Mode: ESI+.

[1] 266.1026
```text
192.1019 = 245 (C11H14NO2+)
220.0972 = 999 (C12H14NO3+)
221.1003 = 35
266.1034 = 335 (C13H16NO5+ precursor)
```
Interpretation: Best ion formula, uncertain: C13H16NO5+. Elutes at 3.2 min.

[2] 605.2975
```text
124.0758 = 690 (C7H10NO+)
146.0599 = 101 (C9H8NO+)
148.0755 = 644 (C9H10NO+)
164.0706 = 450 (C9H10NO2+)
166.0864 = 586 (C9H12NO2+)
180.1021 = 143 (C10H14NO2+)
271.1439 = 641 (C16H19N2O2+)
279.1130 = 137 (C17H15N2O2+)
291.1705 = 271 (C16H23N2O3+)
297.1237 = 560 (C17H17N2O3+)
301.1542 = 312 (C17H21N2O3+)
311.1386 = 740 (C18H19N2O3+)
312.1464 = 325 (C18H20N2O3+•)
313.1542 = 999 (C18H21N2O3+)
337.1183 = 422 (C19H17N2O4+)
339.1347 = 919 (C19H19N2O4+)
436.2223 = 753 (C25H30N3O4+)
462.2010 = 530 (C26H28N3O5+)
```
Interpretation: Ion C33H41N4O7+, likely [M+H]+ of C33H40N4O7; structure open. Likely class: Tetrapyrroles and derivatives. Elutes at 4.3 min.

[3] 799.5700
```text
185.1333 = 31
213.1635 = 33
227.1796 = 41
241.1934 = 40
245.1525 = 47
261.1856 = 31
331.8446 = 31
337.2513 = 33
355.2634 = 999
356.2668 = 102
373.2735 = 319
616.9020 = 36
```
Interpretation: No annotation. Elutes at 4.3 min.

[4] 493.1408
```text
86.0967 = 65 (C5H12N+)
88.0218 = 85 (C3H6NS+)
99.0555 = 97 (C4H7N2O+)
107.0493 = 314 (C7H7O+)
114.0374 = 63 (C5H8NS+)
120.0809 = 37
124.0758 = 34
132.0478 = 103 (C5H10NOS+)
142.0864 = 145 (C7H12NO2+)
159.0590 = 313 (C6H11N2OS+)
175.0536 = 90
183.0427 = 76
184.0971 = 135 (C9H14NO3+)
243.1161 = 80
261.1268 = 352
359.1035 = 37
395.1639 = 999 (C19H27N2O5S+)
396.1677 = 90
```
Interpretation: Ion C19H30N2O9PS+, likely [M+H]+ of C19H29N2O9PS; structure open. Likely class: Carboxylic acids and derivatives. Elutes at 2.8 min.
Candidates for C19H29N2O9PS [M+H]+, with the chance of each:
CC(C)(COP(=O)(O)O)C(O)C(=O)NCCC(=O)NCCSC(=O)Cc1ccc(O)cc1 (in silico): 0.19
something else: 0.81

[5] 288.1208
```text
67.0547 = 58 (C5H7+)
70.0656 = 72 (C4H8N+)
72.0811 = 43 (C4H10N+)
84.0808 = 99 (C5H10N+)
86.0965 = 55 (C5H12N+)
97.0649 = 60 (C6H9O+)
120.0810 = 53 (C8H10N+)
122.0576 = 68 (C5H9NNaO+)
124.0757 = 39 (C7H10NO+)
159.1174 = 47 (C12H15+)
160.0549 = 47
169.9036 = 44
170.0603 = 67 (C11H8NO+)
171.1165 = 49 (C13H15+)
226.1456 = 47
252.1569 = 48
283.1250 = 45
288.1203 = 999 (C14H19NNaO4+ precursor)
```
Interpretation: Composition C14H19NNaO4+; not identified further. This ion alone may not settle the call. Elutes at 2.8 min.

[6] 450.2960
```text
81.0702 = 25
83.0604 = 22
84.0808 = 42 (C5H10N+)
91.0547 = 24
95.0605 = 116 (C5H7N2+)
95.0855 = 35 (C7H11+)
110.0715 = 725 (C5H8N3+)
112.0871 = 65 (C5H10N3+)
156.0772 = 282 (C6H10N3O2+)
404.2926 = 251 (C23H38N3O3+)
406.3044 = 22
450.2968 = 999 (C24H40N3O5+ precursor)
```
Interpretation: Ion C24H40N3O5+, likely [M+H]+ of C24H39N3O5; structure open. Likely class: Carboxylic acids and derivatives. Elutes at 3.9 min.

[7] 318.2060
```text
254.1904 = 611 (C18H24N+)
256.2065 = 30
300.1955 = 999 (C19H26NO2+)
301.1996 = 83
318.2074 = 335 (C19H28NO3+ precursor)
```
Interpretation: Composition C19H28NO3+; not identified further. Elutes at 3.3 min.

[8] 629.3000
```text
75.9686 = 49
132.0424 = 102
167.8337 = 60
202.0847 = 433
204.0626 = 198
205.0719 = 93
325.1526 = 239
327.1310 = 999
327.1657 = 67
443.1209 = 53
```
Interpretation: No annotation. Elutes at 4.2 min.

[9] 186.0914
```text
70.0654 = 24 (C4H8N+)
72.0812 = 49
84.0811 = 9
86.0966 = 159
87.0999 = 13
91.0540 = 8 (C7H7+)
93.0700 = 8 (C7H9+)
117.0333 = 9 (C8H5O+)
130.0653 = 79 (C9H8N+)
143.0731 = 37 (C10H9N+•)
143.0853 = 24 (C11H11+)
145.0286 = 31
158.0598 = 8 (C10H8NO+)
158.0967 = 10 (C11H12N+)
160.0756 = 7 (C10H10NO+)
168.0817 = 22 (C12H10N+)
184.0763 = 113
186.0915 = 999 (C12H12NO+ precursor)
```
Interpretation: Level 4: C12H12NO+. Elutes at 2.9 min.

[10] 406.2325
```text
84.0806 = 105 (C5H10N+)
86.0965 = 318 (C5H12N+)
100.0758 = 104 (C5H10NO+)
112.1122 = 231 (C7H14N+)
126.1279 = 93 (C8H16N+)
127.0869 = 74 (C6H11N2O+)
166.0863 = 34
169.1337 = 419 (C9H17N2O+)
197.1291 = 76 (C10H17N2O2+)
213.1600 = 999 (C11H21N2O2+)
241.1552 = 159 (C12H21N2O3+)
```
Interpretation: Ion C21H32N3O5+, likely [M+H]+ of C21H31N3O5; structure open. Elutes at 3.5 min.

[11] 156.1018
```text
69.0703 = 52 (C5H9+)
86.0966 = 999 (C5H12N+)
110.0714 = 248
128.1072 = 184 (C7H14NO+)
129.0702 = 33
```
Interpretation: Composition C8H14NO2+; not identified further. Elutes at 3.1 min.
Candidates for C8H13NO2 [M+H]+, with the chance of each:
4-butyl-2-methyl-4H-1,3-oxazol-5-one, CCCCC1N=C(C)OC1=O: 0.06
2-methyl-4-(2-methylpropyl)-4H-1,3-oxazol-5-one, CC1=NC(CC(C)C)C(=O)O1: 0.04
something else: 0.90

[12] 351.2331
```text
93.0703 = 56 (C7H9+)
107.0857 = 50 (C8H11+)
119.0856 = 46 (C9H11+)
133.1012 = 43 (C10H13+)
147.1170 = 118 (C11H15+)
157.1015 = 139 (C12H13+)
159.1173 = 60 (C12H15+)
183.1171 = 56 (C14H15+)
185.1319 = 40 (C14H17+)
197.1331 = 51 (C15H17+)
209.1315 = 134
223.1484 = 122 (C17H19+)
226.0541 = 57
237.1642 = 39 (C18H21+)
305.2270 = 251 (C23H29+)
315.2107 = 41 (C24H27+)
333.2216 = 220 (C24H29O+)
351.2331 = 999 (C24H31O2+ precursor)
```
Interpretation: Composition C24H31O2+; not identified further. Elutes at 3.8 min.

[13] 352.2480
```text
70.0655 = 36
84.0810 = 60 (C5H10N+)
116.0704 = 51 (C5H10NO2+)
120.0810 = 157 (C8H10N+)
188.0712 = 83 (C11H10NO2+)
274.2173 = 102 (C18H28NO+)
288.2322 = 78 (C19H30NO+)
298.2160 = 76 (C20H28NO+)
316.2271 = 999 (C20H30NO2+)
317.2306 = 33
334.2381 = 807 (C20H32NO3+)
335.2409 = 37
352.2501 = 602 (C20H34NO4+ precursor)
```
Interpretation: Ion C20H34NO4+, likely [M+H]+ of C20H33NO4; structure open. Elutes at 3.1 min.

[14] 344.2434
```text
79.0544 = 55 (C6H7+)
81.0701 = 46 (C6H9+)
93.0700 = 47 (C7H9+)
97.1012 = 73 (C7H13+)
107.0856 = 53 (C8H11+)
121.1015 = 47 (C9H13+)
123.0805 = 47 (C8H11O+)
124.1123 = 72 (C8H14N+)
125.0969 = 102 (C8H13O+)
154.1223 = 47 (C9H16NO+)
170.1175 = 84 (C9H16NO2+)
189.1122 = 65 (C9H17O4+)
272.2009 = 53 (C18H26NO+)
290.2113 = 183 (C18H28NO2+)
291.1959 = 50 (C18H27O3+)
308.2218 = 363 (C18H30NO3+)
326.2330 = 176 (C18H32NO4+)
344.2436 = 999 (C18H34NO5+ precursor)
```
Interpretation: Composition C18H34NO5+; not identified further. Elutes at 3.5 min.

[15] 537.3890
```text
70.0655 = 59 (C4H8N+)
84.0810 = 999 (C5H10N+)
120.0811 = 39
129.1021 = 534 (C6H13N2O+)
130.0865 = 447 (C6H12NO2+)
147.1128 = 268 (C6H15N2O2+)
148.0035 = 69
161.1331 = 38
280.7341 = 38
306.9688 = 39
406.2989 = 64
501.3667 = 66
519.3814 = 74 (C30H51N2O5+)
532.5156 = 48
537.3925 = 257 (C30H53N2O6+ precursor)
```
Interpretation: Ion C30H53N2O6+, likely [M+H]+ of C30H52N2O6; structure open. Likely class: Steroids and steroid derivatives. Elutes at 3.6 min.
Candidates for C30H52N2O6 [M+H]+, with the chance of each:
Lys-bMCA, CC(CCC(=O)NC(CCCCN)C(=O)O)C1CCC2C3C(O)C(O)C4CC(O)CCC4(C)C3CCC12C (in silico): 0.07
Lys-CA, CC(CCC(=O)NC(CCCCN)C(=O)O)C1CCC2C3C(O)CC4CC(O)CCC4(C)C3CC(O)C12C: 0.05
something else: 0.88

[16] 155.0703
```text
55.0548 = 15 (C4H7+)
67.0546 = 40 (C5H7+)
72.9374 = 13
79.0545 = 77 (C6H7+)
81.0701 = 298 (C6H9+)
83.0493 = 282 (C5H7O+)
95.0492 = 21 (C6H7O+)
109.0649 = 92 (C7H9O+)
110.0716 = 13
113.0598 = 16 (C6H9O2+)
113.9637 = 19
127.0755 = 15 (C7H11O2+)
131.9745 = 11
155.0704 = 999 (C8H11O3+ precursor)
```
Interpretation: Composition C8H11O3+; not identified further. Elutes at 3.1 min.
Candidates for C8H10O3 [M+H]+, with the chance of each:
hexahydrophthalic anhydride, O=C1OC(=O)C2CCCCC12: 0.30
something else: 0.70

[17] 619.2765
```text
70.0656 = 95 (C4H8N+)
86.0967 = 179 (C5H12N+)
110.0603 = 567 (C6H8NO+)
122.0602 = 98 (C7H8NO+)
140.0706 = 541 (C7H10NO2+)
166.0863 = 517 (C9H12NO2+)
174.0555 = 242 (C10H8NO2+)
246.0765 = 357 (C13H12NO4+)
261.1234 = 111 (C14H17N2O3+)
264.0867 = 195 (C13H14NO5+)
279.1133 = 92 (C17H15N2O2+)
297.1244 = 228 (C17H17N2O3+)
313.1187 = 223 (C17H17N2O4+)
337.1195 = 349 (C19H17N2O4+)
338.1253 = 186 (C19H18N2O4+•)
339.1334 = 497 (C19H19N2O4+)
385.1396 = 999 (C20H21N2O6+)
478.1968 = 319 (C26H28N3O6+)
```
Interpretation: Ion C33H39N4O8+, likely [M+H]+ of C33H38N4O8; structure open. Likely class: Tetrapyrroles and derivatives. Elutes at 3.1 min.

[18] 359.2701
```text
67.0546 = 101 (C5H7+)
70.0656 = 157 (C4H8N+)
72.0810 = 305 (C4H10N+)
81.0702 = 107 (C6H9+)
95.0853 = 136 (C7H11+)
97.0646 = 101 (C6H9O+)
109.1013 = 145 (C8H13+)
129.0698 = 118 (C10H9+)
145.0648 = 104 (C10H9O+)
147.0807 = 322 (C10H11O+)
175.0752 = 453 (C11H11O2+)
183.0809 = 100 (C13H11O+)
201.0913 = 692 (C13H13O2+)
243.1742 = 107 (C17H23O+)
271.1687 = 577 (C18H23O2+)
288.1968 = 109 (C18H26NO2+)
342.2435 = 782 (C22H32NO2+)
359.2693 = 999 (C22H35N2O2+ precursor)
```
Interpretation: Best ion formula, uncertain: C22H35N2O2+. Elutes at 3.8 min.

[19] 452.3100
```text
67.0546 = 56 (C5H7+)
70.0655 = 37
81.0701 = 73 (C6H9+)
84.0809 = 40
93.0701 = 51 (C7H9+)
95.0857 = 40 (C7H11+)
107.0864 = 38 (C8H11+)
109.1012 = 45 (C8H13+)
110.0714 = 999 (C5H8N3+)
125.0958 = 37 (C8H13O+)
156.0769 = 854 (C6H10N3O2+)
159.1169 = 41 (C12H15+)
161.2119 = 43
185.1326 = 44 (C14H17+)
199.9802 = 39
293.2870 = 37
452.3134 = 730 (C24H42N3O5+ precursor)
```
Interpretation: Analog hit: His-CA | CC(CCC(=O)NC(Cc1c[nH]cn1)C(=O)O)C1CCC2C3C(O)CC4CC(O)CCC4(C)C3CC(O)C12C | [M+H-H2O]+ | delta -76.0313 | -C6H4. Ion formula C24H42N3O5+. The formula is firmer than the structure. Elutes at 3.9 min.

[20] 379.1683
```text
72.0449 = 30 (C3H6NO+)
72.0810 = 35 (C4H10N+)
85.0650 = 26 (C5H9O+)
88.0216 = 156 (C3H6NS+)
91.0543 = 326 (C7H7+)
91.9147 = 25
99.0555 = 148 (C4H7N2O+)
102.0373 = 25 (C4H8NS+)
114.0371 = 84 (C5H8NS+)
132.0480 = 133 (C5H10NOS+)
142.0863 = 202 (C7H12NO2+)
159.0590 = 380 (C6H11N2OS+)
175.0543 = 31
184.0970 = 137 (C9H14NO3+)
243.1170 = 30 (C11H19N2O2S+)
261.1270 = 136 (C11H21N2O3S+)
277.1007 = 63 (C14H17N2O2S+)
379.1691 = 999 (C19H27N2O4S+ precursor)
```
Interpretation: Composition C19H27N2O4S+; not identified further. Elutes at 3.9 min.
Candidates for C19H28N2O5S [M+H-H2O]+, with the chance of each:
CC(C)(CO)C(O)C(=O)NCCC(=O)NCCSC(=O)Cc1ccccc1 (in silico): 0.13
something else: 0.87

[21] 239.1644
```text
69.0339 = 417 (C4H5O+)
81.0701 = 260 (C6H9+)
95.0857 = 290 (C7H11+)
97.0650 = 97 (C6H9O+)
99.0810 = 92 (C6H11O+)
107.0861 = 80 (C8H11+)
109.1015 = 98 (C8H13+)
119.0856 = 208 (C9H11+)
121.1013 = 85 (C9H13+)
123.0804 = 588 (C8H11O+)
133.1014 = 205 (C10H13+)
135.0811 = 79 (C9H11O+)
135.1166 = 109 (C10H15+)
137.0962 = 215 (C9H13O+)
175.1488 = 538 (C13H19+)
179.1069 = 999 (C11H15O2+)
193.1588 = 705 (C13H21O+)
221.1540 = 302 (C14H21O2+)
```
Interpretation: Ion C14H23O3+, likely [M+H]+ of C14H22O3; structure open. Elutes at 2.9 min.

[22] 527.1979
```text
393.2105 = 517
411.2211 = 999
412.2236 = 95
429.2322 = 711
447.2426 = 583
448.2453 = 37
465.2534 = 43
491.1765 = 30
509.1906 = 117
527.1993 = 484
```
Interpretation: No annotation. Elutes at 4.2 min.

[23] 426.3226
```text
83.0862 = 61 (C6H11+)
84.0810 = 68
93.0703 = 67 (C7H9+)
95.0491 = 61 (C6H7O+)
95.0856 = 229 (C7H11+)
107.0856 = 186 (C8H11+)
109.1013 = 72 (C8H13+)
114.0666 = 62
119.0857 = 69 (C9H11+)
121.1013 = 95 (C9H13+)
133.1016 = 105 (C10H13+)
145.1009 = 63 (C11H13+)
161.1327 = 61 (C12H17+)
173.1326 = 77 (C13H17+)
209.1333 = 72 (C16H17+)
355.2633 = 999 (C24H35O2+)
356.2666 = 68
373.2753 = 343 (C24H37O3+)
```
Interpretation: Composition C24H44NO5+; not identified further. Likely class: Steroids and steroid derivatives. Elutes at 4.3 min.

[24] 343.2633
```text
79.0545 = 127 (C6H7+)
95.0856 = 142 (C7H11+)
107.0856 = 334 (C8H11+)
119.0857 = 129 (C9H11+)
133.1012 = 130 (C10H13+)
145.1015 = 162 (C11H13+)
147.1169 = 280 (C11H15+)
149.1327 = 377 (C11H17+)
159.1170 = 162 (C12H15+)
161.1328 = 239 (C12H17+)
175.1483 = 863 (C13H19+)
199.1482 = 409 (C15H19+)
201.1638 = 130 (C15H21+)
213.1641 = 419 (C16H21+)
297.2209 = 170 (C21H29O+)
307.2417 = 468 (C23H31+)
325.2527 = 982 (C23H33O+)
343.2637 = 999 (C23H35O2+ precursor)
```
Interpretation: Composition C23H35O2+; not identified further. Elutes at 4.2 min.
Candidates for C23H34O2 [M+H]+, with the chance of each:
CC12CCC(O)CC1CCC1C2CCC23CC4CC4C(=O)C2CCC13: 0.23
CC12CCC(O)CC1=CCC1C2CCC2(C)C1CC1CCCC(=O)C12: 0.07
C#CC1(O)CCC2(C)C(CCC3C2CCC2(C)C(C(C)=O)CCC32)C1: 0.04
something else: 0.66

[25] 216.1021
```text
91.0543 = 724 (C7H7+)
112.0395 = 69 (C5H6NO2+)
117.0700 = 131 (C9H9+)
129.0698 = 54 (C10H9+)
132.0805 = 41 (C9H10N+)
138.0551 = 80 (C7H8NO2+)
143.0856 = 65 (C11H11+)
144.0808 = 42 (C10H10N+)
155.0731 = 92 (C11H9N+•)
156.0810 = 233 (C11H10N+)
170.0970 = 115 (C12H12N+)
172.0760 = 149 (C11H10NO+)
173.0837 = 151 (C11H11NO+•)
174.0915 = 193 (C11H12NO+)
180.0808 = 40 (C13H10N+)
198.0916 = 153 (C13H12NO+)
216.1023 = 999 (C13H14NO2+ precursor)
```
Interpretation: Composition C13H14NO2+; not identified further. Elutes at 3.5 min.

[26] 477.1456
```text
72.0811 = 270 (C4H10N+)
86.0965 = 253 (C5H12N+)
88.0217 = 127 (C3H6NS+)
91.0544 = 221 (C7H7+)
99.0553 = 141 (C4H7N2O+)
132.0481 = 78 (C5H10NOS+)
142.0865 = 160 (C7H12NO2+)
159.0589 = 377 (C6H11N2OS+)
166.0863 = 85 (C9H12NO2+)
175.0538 = 82
183.0411 = 86
184.0970 = 187 (C9H14NO3+)
185.1649 = 185 (C10H21N2O+)
213.1599 = 197 (C11H21N2O2+)
261.1267 = 246
265.1551 = 123 (C14H21N2O3+)
379.1690 = 999 (C19H27N2O4S+)
380.1713 = 81
```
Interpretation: Ion C19H30N2O8PS+, likely [M+H]+ of C19H29N2O8PS; structure open. Elutes at 3.4 min.
Candidates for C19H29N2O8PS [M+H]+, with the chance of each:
CC(C)(COP(=O)(O)O)C(O)C(=O)NCCC(=O)NCCSC(=O)Cc1ccccc1 (in silico): 0.22
something else: 0.78

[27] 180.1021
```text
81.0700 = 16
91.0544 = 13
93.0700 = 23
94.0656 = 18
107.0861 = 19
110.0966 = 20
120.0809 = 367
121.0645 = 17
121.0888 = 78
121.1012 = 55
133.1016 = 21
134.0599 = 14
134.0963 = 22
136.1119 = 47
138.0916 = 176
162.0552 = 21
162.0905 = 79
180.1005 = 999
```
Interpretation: Unassigned. Elutes at 2.9 min.

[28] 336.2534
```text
62.0329 = 33
81.0700 = 64 (C6H9+)
108.0813 = 45 (C7H10N+)
109.1011 = 44 (C8H13+)
121.1009 = 46 (C9H13+)
126.0364 = 44
130.0853 = 45
152.1070 = 61 (C9H14NO+)
176.0512 = 58
194.1178 = 105 (C11H16NO2+)
210.1116 = 63
212.1287 = 54 (C11H18NO3+)
225.1232 = 54
278.1989 = 50
300.2311 = 298 (C20H30NO+)
318.2430 = 999 (C20H32NO2+)
333.0512 = 49
336.2558 = 104 (C20H34NO3+ precursor)
```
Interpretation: Ion C20H34NO3+, likely [M+H]+ of C20H33NO3; structure open. Elutes at 3.7 min.

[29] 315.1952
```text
93.0699 = 81 (C7H9+)
119.0855 = 109 (C9H11+)
131.0854 = 171 (C10H11+)
133.1011 = 83 (C10H13+)
145.1014 = 552 (C11H13+)
147.0806 = 286 (C10H11O+)
147.1172 = 112 (C11H15+)
149.0963 = 204 (C10H13O+)
157.1012 = 88 (C12H13+)
171.0808 = 104
175.1122 = 170 (C12H15O+)
195.1169 = 87 (C15H15+)
209.1321 = 93 (C16H17+)
227.1431 = 237 (C16H19O+)
251.1797 = 260 (C19H23+)
269.1900 = 572 (C19H25O+)
297.1834 = 182
315.1955 = 999 (C20H27O3+ precursor)
```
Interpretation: Level 3: related to the [M+H-H2O]+ ion of 7-hydroxy-1,4a-dimethyl-9-oxo-7-propan-2-yl-2,3,4,4b,5,6,10,10a-octahydrophenanthrene-1-carboxylic acid, CC(C)C1(O)C=C2C(=O)CC3C(C)(C(=O)O)CCCC3(C)C2CC1, with -H2 (-2.0157 Da). Ion formula C20H27O3+. Treat the relationship as a lead only. Elutes at 4.0 min.

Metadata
Sample origin: Mus musculus
Acquired on: Q Exactive
Social defeat: SD
Strain: C57BL/6N
Material: feces
Treatment: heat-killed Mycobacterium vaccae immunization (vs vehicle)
Setting: normal light:dark cycle
Time: day -1
Latitude and longitude as deposited: 40.10 N, 107.25 W
Method: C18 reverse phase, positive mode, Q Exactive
Dataset: ONR Primary - Stool
